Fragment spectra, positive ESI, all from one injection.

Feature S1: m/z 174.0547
50.0561,52
68.0967,56
86.0969,106
118.0651,1000 = C8H8N+
146.0602,158 = C9H8NO+
174.0546,254 = precursor
Composition C10H8NO2+; not identified further. Estimated probability 0.98. RT 9.6 min.

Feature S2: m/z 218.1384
86.0970,1000 = C5H12N+
87.0445,73 = C4H7O2+
132.1017,450 = C6H14NO2+
172.1330,298 = C9H18NO2+
186.1597,42
200.1280,50 = C10H18NO3+
218.1380,80 = precursor
Composition C10H20NO4+; not identified further. Likely class: Carboxylic acids and derivatives. Estimated probability 1.00. RT 9.3 min.

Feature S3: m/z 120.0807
56.0503,109 = C3H6N+
65.0393,154 = C5H5+
74.0607,247
92.0094,77
92.0500,1000 = C6H6N+
102.0559,99
114.9715,72
120.0813,463 = precursor
Composition C8H10N+; not identified further. Possibly formed in the source. Estimated probability 0.94. RT 9.9 min.

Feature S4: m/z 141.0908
67.0550,108 = C5H7+
71.0497,78 = C4H7O+
74.0079,51
79.0549,115 = C6H7+
81.0705,370 = C6H9+
95.0859,1000 = C7H11+
97.0653,139 = C6H9O+
105.0704,95 = C8H9+
113.0961,136 = C7H13O+
117.9659,104
118.9674,123
123.0804,335 = C8H11O+
141.0907,157 = precursor
Composition C8H13O2+; not identified further. Estimated probability 1.00. RT 9.5 min.

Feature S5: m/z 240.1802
59.0500,1000 = C3H7O+
103.0756,949 = C5H11O2+ (piece *CCOCCOC)
147.1014,164 = C7H15O3+ (piece *CCOCCOCCOC)
223.1525,171
C10H22O5, seen as [M+NH4]+; assigned to Tetraglyme, COCCOCCOCCOCCOC. Likely class: Organooxygen compounds. Estimated probability 0.99. RT 9.4 min.
Chance of each structure for C10H22O5 [M+NH4]+: Tetraglyme, COCCOCCOCCOCCOC (99%) | not listed (1%)

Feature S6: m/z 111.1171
55.0551,290 = C4H7+
69.0706,1000 = C5H9+
83.0498,51
83.0861,69 = C6H11+
88.0047,83
97.0098,157
106.0151,85
111.1172,49 = precursor
Composition C8H15+; not identified further. Estimated probability 0.99. RT 9.0 min.

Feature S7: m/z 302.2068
75.0559,137 = C2H7N2O+
86.0969,688 = C5H12N+
132.1020,70 = C6H14NO2+
143.1177,1000 = C7H15N2O+
159.0922,154 = C10H11N2+
171.1119,135
250.1644,55
Ion C14H28N3O4+, likely [M+H]+ of C14H27N3O4; structure open. Estimated probability 0.98. RT 9.1 min.
Chance of each structure for C14H27N3O4 [M+H]+: Gly-Ile-Ile, CCC(C)C(NC(=O)C(NC(=O)CN)C(C)CC)C(=O)O (17%) | Gly-Leu-Ile, CCC(C)C(NC(=O)C(CC(C)C)NC(=O)CN)C(=O)O (5%) | Gly-Ile-Leu, CCC(C)C(NC(=O)CN)C(=O)NC(CC(C)C)C(=O)O (4%) | not listed (74%)

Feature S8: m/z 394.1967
55.0549,47 = C4H7+
72.0815,1000 = C4H10N+
86.0972,54 = C5H12N+
136.0759,201 = C8H10NO+
166.0856,93
229.1179,92 = C10H17N2O4+
235.1441,73 = C13H19N2O2+
265.1550,102 = C14H21N2O3+
313.2414,48
318.8624,53
385.9912,50
394.1941,115 = precursor
Ion C19H28N3O6+, likely [M+H]+ of C19H27N3O6; structure open. Estimated probability 0.98. RT 9.9 min.
Chance of each structure for C19H27N3O6 [M+H]+: Glu-Val-Phe, CC(C)C(NC(=O)C(N)CCC(=O)O)C(=O)NC(Cc1ccccc1)C(=O)O (10%) | CC(C)C(NC(=O)CCC(N)C(=O)O)C(=O)NC(Cc1ccccc1)C(=O)O (in silico) (10%) | Val-Phe-Glu, CC(C)C(N)C(=O)NC(Cc1ccccc1)C(=O)NC(CCC(=O)O)C(=O)O (4%) | Val-Glu-Phe, CC(C)C(N)C(=O)NC(CCC(=O)O)C(=O)NC(Cc1ccccc1)C(=O)O (4%) | not listed (72%)

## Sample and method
MS platform: Q Exactive
Method: iterative inclusion list acquisition
Material: sewage sludge
Study: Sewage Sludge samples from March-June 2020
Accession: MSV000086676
